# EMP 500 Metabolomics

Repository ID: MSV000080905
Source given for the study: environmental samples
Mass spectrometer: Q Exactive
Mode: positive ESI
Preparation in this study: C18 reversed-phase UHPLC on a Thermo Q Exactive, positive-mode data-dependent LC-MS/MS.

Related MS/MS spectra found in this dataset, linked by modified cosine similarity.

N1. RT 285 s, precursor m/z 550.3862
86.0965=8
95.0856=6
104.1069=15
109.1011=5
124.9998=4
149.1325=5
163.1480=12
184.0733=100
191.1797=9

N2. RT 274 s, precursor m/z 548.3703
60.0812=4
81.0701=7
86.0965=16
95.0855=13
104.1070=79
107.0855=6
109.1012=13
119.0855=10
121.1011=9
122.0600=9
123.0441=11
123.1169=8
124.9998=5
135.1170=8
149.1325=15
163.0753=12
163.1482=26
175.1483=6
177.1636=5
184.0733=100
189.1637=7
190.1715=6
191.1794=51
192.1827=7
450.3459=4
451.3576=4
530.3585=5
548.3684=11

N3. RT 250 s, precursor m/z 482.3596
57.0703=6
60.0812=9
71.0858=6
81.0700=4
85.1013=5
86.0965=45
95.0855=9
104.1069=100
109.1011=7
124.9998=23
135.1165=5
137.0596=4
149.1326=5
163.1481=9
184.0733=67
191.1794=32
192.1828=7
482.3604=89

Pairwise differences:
N2 to N1: +2.0159, +H2
N3 to N2: +66.0107, +C4H2O

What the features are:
N2: [M+H]+ of LPC 20:2, C28H54NO7P (rule-based lipid annotation). The chain is known only by its carbons and double bonds.
N1: Assigned ions: 184.0733 C5H15NO4P+, 163.1480 C12H19+, 104.1069 C5H14NO+. Level 3: LPC 20:1 | C28H56NO7P | [M+H]+. Double-bond position and branching are not determined.
N3: Level 3: C24H52NO6P | [M+H]+ | LPC O-16:0 or isomer. Branching and the place of the chain on the backbone are not determined. Class: ether lysophosphatidylcholine.
